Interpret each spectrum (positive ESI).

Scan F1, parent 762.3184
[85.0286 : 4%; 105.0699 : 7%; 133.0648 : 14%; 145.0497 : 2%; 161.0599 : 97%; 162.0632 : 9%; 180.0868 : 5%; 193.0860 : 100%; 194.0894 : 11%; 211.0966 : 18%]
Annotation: Likely formula C34H48O18 ([M+NH4]+, ion C34H52NO18+). Eluted at 1.8 min.
Peak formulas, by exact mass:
  m/z 85.0286 C4H5O2+
  m/z 105.0699 C8H9+
  m/z 133.0648 C9H9O+
  m/z 161.0599 C10H9O2+
  m/z 180.0868 C6H14NO5+
  m/z 193.0860 C11H13O3+
  m/z 211.0966 C11H15O4+

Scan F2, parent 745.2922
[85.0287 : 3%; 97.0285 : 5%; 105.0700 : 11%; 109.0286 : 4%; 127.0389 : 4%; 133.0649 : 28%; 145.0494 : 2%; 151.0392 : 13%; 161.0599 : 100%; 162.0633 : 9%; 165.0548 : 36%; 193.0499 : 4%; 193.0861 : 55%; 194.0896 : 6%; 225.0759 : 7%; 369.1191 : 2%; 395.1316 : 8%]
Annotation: Composition C34H49O18+; not identified further. Eluted at 1.8 min.
Peak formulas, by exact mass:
  m/z 97.0285 C5H5O2+
  m/z 105.0700 C8H9+
  m/z 133.0649 C9H9O+
  m/z 151.0392 C8H7O3+
  m/z 161.0599 C10H9O2+
  m/z 165.0548 C9H9O3+
  m/z 193.0499 C10H9O4+
  m/z 193.0861 C11H13O3+
  m/z 225.0759 C11H13O5+

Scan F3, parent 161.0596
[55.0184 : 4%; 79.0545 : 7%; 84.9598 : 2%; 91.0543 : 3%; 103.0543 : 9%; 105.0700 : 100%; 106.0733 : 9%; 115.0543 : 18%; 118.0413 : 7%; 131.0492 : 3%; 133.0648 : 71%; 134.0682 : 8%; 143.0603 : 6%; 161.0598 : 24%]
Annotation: Composition C10H9O2+; not identified further. Co-elutes with F1, which gives this ion as a fragment: possibly formed in the source. Eluted at 1.7 min.
Peak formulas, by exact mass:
  m/z 79.0545 C6H7+ (C4H2O2 lost)
  m/z 103.0543 C8H7+ (C2H2O2 lost)
  m/z 105.0700 C8H9+ (C2O2 lost)
  m/z 115.0543 C9H7+ (CH2O2 lost)
  m/z 133.0648 C9H9O+ (CO lost)
  m/z 161.0598 precursor

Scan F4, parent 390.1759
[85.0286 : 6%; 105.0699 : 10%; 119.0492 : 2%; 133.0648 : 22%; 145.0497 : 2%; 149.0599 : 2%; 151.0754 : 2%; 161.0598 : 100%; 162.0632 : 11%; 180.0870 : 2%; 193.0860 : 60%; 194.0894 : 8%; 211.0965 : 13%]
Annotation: [M+NH4]+, C17H24O9, O(c1c(OC)cc(C=CCO)cc1OC)C1OC(CO)C(O)C(O)C1O, Syringin [level 2] Stereochemistry is not determined. Belongs to Organooxygen compounds. Eluted at 1.7 min.
Peak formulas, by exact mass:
  m/z 85.0286 C4H5O2+
  m/z 105.0699 C8H9+
  m/z 119.0492 C8H7O+
  m/z 133.0648 C9H9O+
  m/z 145.0497 C6H9O4+
  m/z 149.0599 C9H9O2+
  m/z 151.0754 C9H11O2+
  m/z 161.0598 C10H9O2+
  m/z 193.0860 C11H13O3+
  m/z 211.0965 C11H15O4+

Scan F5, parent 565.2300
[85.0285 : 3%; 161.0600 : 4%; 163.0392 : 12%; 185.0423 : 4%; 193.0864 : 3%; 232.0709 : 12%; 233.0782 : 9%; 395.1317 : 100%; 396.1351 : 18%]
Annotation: Best formula C32H31F3N2O4 as [M+H]+; not identified further. Eluted at 1.8 min.
Peak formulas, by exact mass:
  m/z 163.0392 C9H7O3+

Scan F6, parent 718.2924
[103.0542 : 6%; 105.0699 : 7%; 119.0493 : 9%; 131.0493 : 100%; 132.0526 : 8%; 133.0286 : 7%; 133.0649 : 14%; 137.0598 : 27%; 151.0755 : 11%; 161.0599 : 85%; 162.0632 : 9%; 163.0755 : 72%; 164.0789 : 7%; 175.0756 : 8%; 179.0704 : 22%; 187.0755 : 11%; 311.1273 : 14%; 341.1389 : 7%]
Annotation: Likely formula C32H44O17 ([M+NH4]+, ion C32H48NO17+). Eluted at 1.9 min.
Peak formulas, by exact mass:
  m/z 103.0542 C8H7+
  m/z 105.0699 C8H9+
  m/z 119.0493 C8H7O+
  m/z 131.0493 C9H7O+
  m/z 133.0286 C8H5O2+
  m/z 133.0649 C9H9O+
  m/z 137.0598 C8H9O2+
  m/z 151.0755 C9H11O2+
  m/z 161.0599 C10H9O2+
  m/z 163.0755 C10H11O2+
  m/z 175.0756 C11H11O2+
  m/z 179.0704 C10H11O3+
  m/z 187.0755 C12H11O2+
  m/z 311.1273 C19H19O4+
  m/z 341.1389 C20H21O5+
Candidates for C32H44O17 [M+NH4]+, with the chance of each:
  COc1cc(C=CCOC2OC(CO)C(O)C(O)C2O)ccc1OC(CO)C(O)c1ccc(OC2OC(CO)C(O)C(O)C2O)c(OC)c1 (14%)
  COc1cc(C=CCO)ccc1OC(CO)C(OC1OC(CO)C(O)C(O)C1O)c1ccc(OC2OC(CO)C(O)C(O)C2O)c(OC)c1 (in silico) (3%)
  something else (83%)

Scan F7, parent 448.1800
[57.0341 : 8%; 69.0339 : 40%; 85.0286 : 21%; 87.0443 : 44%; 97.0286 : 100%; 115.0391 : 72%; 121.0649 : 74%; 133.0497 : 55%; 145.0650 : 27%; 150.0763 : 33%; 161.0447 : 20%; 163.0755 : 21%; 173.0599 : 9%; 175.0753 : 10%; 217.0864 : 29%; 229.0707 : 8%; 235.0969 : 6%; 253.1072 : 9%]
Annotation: Composition C19H30NO11+; not identified further. Likely class: Phenols. Eluted at 1.8 min.
Peak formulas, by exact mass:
  m/z 57.0341 C3H5O+
  m/z 69.0339 C4H5O+
  m/z 85.0286 C4H5O2+
  m/z 87.0443 C4H7O2+
  m/z 97.0286 C5H5O2+
  m/z 115.0391 C5H7O3+
  m/z 121.0649 C8H9O+
  m/z 133.0497 C5H9O4+
  m/z 145.0650 C10H9O+
  m/z 150.0763 C5H12NO4+
  m/z 161.0447 C6H9O5+
  m/z 163.0755 C10H11O2+
  m/z 173.0599 C11H9O2+
  m/z 175.0753 C11H11O2+
  m/z 217.0864 C13H13O3+
  m/z 229.0707 C10H13O6+
  m/z 235.0969 C13H15O4+
  m/z 253.1072 C13H17O5+

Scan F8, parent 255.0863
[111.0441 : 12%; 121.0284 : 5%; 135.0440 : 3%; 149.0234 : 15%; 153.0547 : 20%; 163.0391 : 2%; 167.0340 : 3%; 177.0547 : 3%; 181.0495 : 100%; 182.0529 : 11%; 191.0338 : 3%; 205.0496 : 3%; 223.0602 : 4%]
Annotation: Likely formula C12H14O6 ([M+H]+, ion C12H15O6+). Eluted at 1.9 min.
Peak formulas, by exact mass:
  m/z 111.0441 C6H7O2+
  m/z 121.0284 C7H5O2+
  m/z 149.0234 C8H5O3+
  m/z 153.0547 C8H9O3+
  m/z 181.0495 C9H9O4+ (C3H6O2 lost)

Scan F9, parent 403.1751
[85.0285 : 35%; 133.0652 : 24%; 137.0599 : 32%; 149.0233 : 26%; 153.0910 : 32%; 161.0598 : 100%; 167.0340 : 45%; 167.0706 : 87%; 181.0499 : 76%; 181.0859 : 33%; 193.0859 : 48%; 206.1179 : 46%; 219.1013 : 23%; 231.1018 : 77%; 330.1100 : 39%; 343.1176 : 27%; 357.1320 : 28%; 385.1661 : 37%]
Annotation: Likely formula C22H26O7 ([M+H]+, ion C22H27O7+). Eluted at 1.8 min.
Peak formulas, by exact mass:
  m/z 85.0285 C4H5O2+
  m/z 133.0652 C9H9O+
  m/z 137.0599 C8H9O2+
  m/z 149.0233 C8H5O3+
  m/z 153.0910 C9H13O2+
  m/z 161.0598 C10H9O2+
  m/z 167.0340 C8H7O4+
  m/z 167.0706 C9H11O3+
  m/z 181.0499 C9H9O4+
  m/z 181.0859 C10H13O3+
  m/z 193.0859 C11H13O3+
  m/z 219.1013 C13H15O3+
  m/z 231.1018 C14H15O3+
  m/z 330.1100 C18H18O6+•
  m/z 343.1176 C19H19O6+ (C3H8O lost)
  m/z 357.1320 C20H21O6+ (C2H6O lost)
  m/z 385.1661 C22H25O6+ (H2O lost)
Candidates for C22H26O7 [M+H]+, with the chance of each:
  COc1cc(C=CCOCC=Cc2cc(OC)c(O)c(OC)c2)cc(OC)c1O (16%)
  COc1cc(C=CCc2c(C=CCO)cc(OC)c(O)c2OC)cc(OC)c1O (11%)
  COc1cc(C2OC(c3cc(OC)c4c(c3)OCO4)C(C)C2C)cc(OC)c1O (8%)
  COc1cc(C=CCC(O)C=Cc2cc(OC)c(O)c(OC)c2)cc(OC)c1O (5%)
  something else (60%)

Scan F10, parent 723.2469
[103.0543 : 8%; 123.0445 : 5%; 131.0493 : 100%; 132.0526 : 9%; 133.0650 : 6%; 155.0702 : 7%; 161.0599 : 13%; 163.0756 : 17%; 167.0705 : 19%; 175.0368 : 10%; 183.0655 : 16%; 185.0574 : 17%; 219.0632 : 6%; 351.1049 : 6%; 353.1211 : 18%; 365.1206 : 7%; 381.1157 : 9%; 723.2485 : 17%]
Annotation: Likely formula C32H44O17 ([M+Na]+, ion C32H44NaO17+). Eluted at 1.9 min.
Peak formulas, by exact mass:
  m/z 103.0543 C8H7+
  m/z 123.0445 C7H7O2+
  m/z 131.0493 C9H7O+
  m/z 133.0650 C9H9O+
  m/z 155.0702 C8H11O3+
  m/z 161.0599 C10H9O2+
  m/z 163.0756 C10H11O2+
  m/z 167.0705 C9H11O3+
  m/z 175.0368 C8H8NaO3+
  m/z 183.0655 C9H11O4+
  m/z 185.0574 C10H10NaO2+
  m/z 219.0632 C10H12NaO4+
  m/z 351.1049 C15H20NaO8+
  m/z 353.1211 C15H22NaO8+
  m/z 365.1206 C16H22NaO8+
  m/z 381.1157 C16H22NaO9+
  m/z 723.2485 precursor

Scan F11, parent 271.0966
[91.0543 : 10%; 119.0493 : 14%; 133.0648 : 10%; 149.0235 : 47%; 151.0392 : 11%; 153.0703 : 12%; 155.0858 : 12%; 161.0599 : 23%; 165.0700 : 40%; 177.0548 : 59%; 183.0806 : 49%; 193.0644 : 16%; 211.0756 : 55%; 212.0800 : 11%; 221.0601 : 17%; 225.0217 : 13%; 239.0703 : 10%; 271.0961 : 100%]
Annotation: Composition C16H15O4+; not identified further. Eluted at 1.9 min.
Peak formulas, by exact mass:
  m/z 91.0543 C7H7+
  m/z 119.0493 C8H7O+
  m/z 133.0648 C9H9O+
  m/z 149.0235 C8H5O3+
  m/z 151.0392 C8H7O3+
  m/z 153.0703 C12H9+
  m/z 155.0858 C12H11+
  m/z 161.0599 C10H9O2+
  m/z 165.0700 C13H9+
  m/z 177.0548 C10H9O3+ (C6H6O lost)
  m/z 183.0806 C13H11O+ (C3H4O3 lost)
  m/z 193.0644 C14H9O+ (C2H6O3 lost)
  m/z 211.0756 C14H11O2+ (C2H4O2 lost)
  m/z 221.0601 C15H9O2+ (CH6O2 lost)
  m/z 239.0703 C15H11O3+ (CH4O lost)
  m/z 271.0961 precursor

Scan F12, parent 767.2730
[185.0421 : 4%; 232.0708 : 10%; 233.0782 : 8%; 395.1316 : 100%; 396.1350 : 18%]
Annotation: Composition C34H48NaO18+; not identified further. Likely class: Organooxygen compounds. Eluted at 1.7 min.
Peak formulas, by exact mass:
  m/z 185.0421 C6H10NaO5+
  m/z 232.0708 C11H13NaO4+•
  m/z 233.0782 C11H14NaO4+
  m/z 395.1316 C17H24NaO9+

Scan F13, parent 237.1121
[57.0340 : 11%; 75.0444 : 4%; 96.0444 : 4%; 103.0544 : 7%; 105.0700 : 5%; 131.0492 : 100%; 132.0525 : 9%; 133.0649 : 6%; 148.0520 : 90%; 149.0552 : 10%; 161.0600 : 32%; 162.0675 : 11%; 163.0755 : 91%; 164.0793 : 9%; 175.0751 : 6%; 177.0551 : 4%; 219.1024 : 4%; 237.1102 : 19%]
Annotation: Composition C13H17O4+; not identified further. Eluted at 1.9 min.
Peak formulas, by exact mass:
  m/z 57.0340 C3H5O+
  m/z 75.0444 C3H7O2+
  m/z 103.0544 C8H7+
  m/z 105.0700 C8H9+
  m/z 131.0492 C9H7O+
  m/z 133.0649 C9H9O+
  m/z 148.0520 C9H8O2+•
  m/z 161.0600 C10H9O2+ (C3H8O2 lost)
  m/z 162.0675 C10H10O2+•
  m/z 163.0755 C10H11O2+ (C3H6O2 lost)
  m/z 175.0751 C11H11O2+ (C2H6O2 lost)
  m/z 177.0551 C10H9O3+ (C3H8O lost)
  m/z 219.1024 C13H15O3+ (H2O lost)
  m/z 237.1102 precursor

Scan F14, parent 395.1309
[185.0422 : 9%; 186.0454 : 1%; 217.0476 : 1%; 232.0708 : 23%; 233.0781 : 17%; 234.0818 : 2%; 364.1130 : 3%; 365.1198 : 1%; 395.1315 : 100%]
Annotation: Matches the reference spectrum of Syringin. Formula C17H24O9, ion [M+Na]+, structure COc1cc(C=CCO)cc(OC)c1OC1OC(CO)C(O)C(O)C1O. No standard was run, so an isomer is possible. (Organic oxygen compounds > Organooxygen compounds). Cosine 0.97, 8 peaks. May be an in-source fragment of F12. Eluted at 1.7 min.
Peak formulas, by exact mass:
  m/z 185.0422 C6H10NaO5+
  m/z 217.0476 C10H10NaO4+
  m/z 232.0708 C11H13NaO4+•
  m/z 233.0781 C11H14NaO4+
  m/z 364.1130 C16H21NaO8+•
  m/z 365.1198 C16H22NaO8+ (CH2O lost)
  m/z 395.1315 precursor

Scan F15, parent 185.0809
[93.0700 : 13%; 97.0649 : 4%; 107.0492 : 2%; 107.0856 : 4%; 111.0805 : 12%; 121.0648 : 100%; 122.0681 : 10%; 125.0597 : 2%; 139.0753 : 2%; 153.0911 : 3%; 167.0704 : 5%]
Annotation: Likely formula C9H12O4 ([M+H]+, ion C9H13O4+). Eluted at 1.9 min.
Peak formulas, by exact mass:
  m/z 93.0700 C7H9+ (C2H4O4 lost)
  m/z 111.0805 C7H11O+ (C2H2O3 lost)
  m/z 121.0648 C8H9O+ (CH2O2 + H2O lost)
  m/z 167.0704 C9H11O3+ (H2O lost)

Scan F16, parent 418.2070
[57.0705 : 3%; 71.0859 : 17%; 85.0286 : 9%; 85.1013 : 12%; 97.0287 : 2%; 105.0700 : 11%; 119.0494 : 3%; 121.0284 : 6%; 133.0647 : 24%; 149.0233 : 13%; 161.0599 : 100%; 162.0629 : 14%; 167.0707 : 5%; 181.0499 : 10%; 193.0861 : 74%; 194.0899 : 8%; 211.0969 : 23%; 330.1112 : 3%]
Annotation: Likely formula C19H28O9 ([M+NH4]+, ion C19H32NO9+). Likely class: Organooxygen compounds. Eluted at 1.7 min.
Peak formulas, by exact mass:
  m/z 71.0859 C5H11+
  m/z 85.0286 C4H5O2+
  m/z 85.1013 C6H13+
  m/z 105.0700 C8H9+
  m/z 121.0284 C7H5O2+
  m/z 133.0647 C9H9O+
  m/z 149.0233 C8H5O3+
  m/z 161.0599 C10H9O2+
  m/z 167.0707 C9H11O3+
  m/z 181.0499 C9H9O4+
  m/z 193.0861 C11H13O3+
  m/z 211.0969 C11H15O4+
Candidates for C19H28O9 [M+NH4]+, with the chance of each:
  CCOCC=Cc1cc(OC)c(OC2OC(CO)C(O)C(O)C2O)c(OC)c1 (30%)
  CCOC1C(O)C(CO)OC(Oc2c(OC)cc(C=CCO)cc2OC)C1O (10%)
  something else (60%)

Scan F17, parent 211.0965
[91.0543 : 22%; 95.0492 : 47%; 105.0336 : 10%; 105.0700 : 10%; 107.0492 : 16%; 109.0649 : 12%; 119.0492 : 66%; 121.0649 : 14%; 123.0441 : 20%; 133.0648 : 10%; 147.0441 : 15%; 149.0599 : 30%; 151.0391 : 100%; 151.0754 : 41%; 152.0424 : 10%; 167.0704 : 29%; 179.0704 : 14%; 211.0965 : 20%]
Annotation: Composition C11H15O4+; not identified further. Eluted at 1.8 min.
Peak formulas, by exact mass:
  m/z 91.0543 C7H7+
  m/z 95.0492 C6H7O+
  m/z 105.0336 C7H5O+
  m/z 105.0700 C8H9+
  m/z 107.0492 C7H7O+
  m/z 109.0649 C7H9O+
  m/z 119.0492 C8H7O+ (C3H8O3 lost)
  m/z 121.0649 C8H9O+ (C3H6O3 lost)
  m/z 123.0441 C7H7O2+ (C4H8O2 lost)
  m/z 133.0648 C9H9O+ (C2H6O3 lost)
  m/z 147.0441 C9H7O2+ (C2H8O2 lost)
  m/z 149.0599 C9H9O2+ (C2H6O2 lost)
  m/z 151.0391 C8H7O3+ (C3H8O lost)
  m/z 151.0754 C9H11O2+ (C2H4O2 lost)
  m/z 167.0704 C9H11O3+ (C2H4O lost)
  m/z 179.0704 C10H11O3+ (CH4O lost)
  m/z 211.0965 precursor

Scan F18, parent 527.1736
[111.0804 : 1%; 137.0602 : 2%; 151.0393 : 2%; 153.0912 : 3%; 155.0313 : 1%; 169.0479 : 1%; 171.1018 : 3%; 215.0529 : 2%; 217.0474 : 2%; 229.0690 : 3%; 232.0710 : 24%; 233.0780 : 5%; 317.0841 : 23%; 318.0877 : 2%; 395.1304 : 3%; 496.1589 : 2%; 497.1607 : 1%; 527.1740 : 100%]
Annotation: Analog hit: 3-[4-(beta-D-Glucopyranosyloxy)-3,5-dimethoxyphenyl]-2-propen-1-yl beta-D-glucopyranoside | COc1cc(C=CCOC2OC(CO)C(O)C(O)C2O)cc(OC)c1OC1OC(CO)C(O)C(O)C1O | [M+Na]+ | delta -30.0106 | -CH2O. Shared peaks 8, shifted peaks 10. Likely C22H32O13, observed as [M+Na]+. The scaffold is a hypothesis. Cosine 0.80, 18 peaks. Eluted at 1.8 min.
Peak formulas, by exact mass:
  m/z 155.0313 C5H8NaO4+
  m/z 169.0479 C6H10NaO4+
  m/z 215.0529 C7H12NaO6+
  m/z 217.0474 C10H10NaO4+
  m/z 229.0690 C8H14NaO6+
  m/z 232.0710 C11H13NaO4+•
  m/z 233.0780 C11H14NaO4+
  m/z 317.0841 C11H18NaO9+
  m/z 395.1304 C17H24NaO9+
  m/z 497.1607 C21H30NaO12+ (CH2O lost)
  m/z 527.1740 precursor

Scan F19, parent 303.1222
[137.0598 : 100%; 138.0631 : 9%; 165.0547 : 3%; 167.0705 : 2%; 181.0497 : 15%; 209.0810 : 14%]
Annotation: Likely formula C17H18O5 ([M+H]+, ion C17H19O5+). Eluted at 1.7 min.
Peak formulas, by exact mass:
  m/z 137.0598 C8H9O2+
  m/z 181.0497 C9H9O4+
  m/z 209.0810 C11H13O4+ (C6H6O lost)

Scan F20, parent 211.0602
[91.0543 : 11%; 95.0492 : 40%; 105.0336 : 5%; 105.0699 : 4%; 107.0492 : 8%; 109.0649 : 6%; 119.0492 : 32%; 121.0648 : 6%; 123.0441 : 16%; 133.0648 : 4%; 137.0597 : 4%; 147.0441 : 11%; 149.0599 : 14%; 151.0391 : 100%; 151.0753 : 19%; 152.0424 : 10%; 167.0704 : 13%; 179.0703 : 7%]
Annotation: Composition C10H11O5+; not identified further. Eluted at 1.7 min.
Peak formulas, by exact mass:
  m/z 91.0543 C7H7+
  m/z 95.0492 C6H7O+
  m/z 105.0336 C7H5O+
  m/z 105.0699 C8H9+
  m/z 107.0492 C7H7O+
  m/z 109.0649 C7H9O+
  m/z 119.0492 C8H7O+ (C2H4O4 lost)
  m/z 121.0648 C8H9O+ (C2H2O4 lost)
  m/z 123.0441 C7H7O2+ (C3H4O3 lost)
  m/z 133.0648 C9H9O+ (CH2O4 lost)
  m/z 147.0441 C9H7O2+ (CH2O2 + H2O lost)
  m/z 149.0599 C9H9O2+ (CH2O3 lost)
  m/z 151.0391 C8H7O3+ (C2H4O2 lost)
  m/z 167.0704 C9H11O3+ (CO2 lost)

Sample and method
Instrument: Q Exactive
Study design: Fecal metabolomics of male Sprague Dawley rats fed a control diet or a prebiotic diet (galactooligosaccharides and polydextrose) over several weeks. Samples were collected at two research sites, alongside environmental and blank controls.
Run type: medium control
Material: bedding
Dataset: ONR RatStudy
Tags: Sleep Deprivation
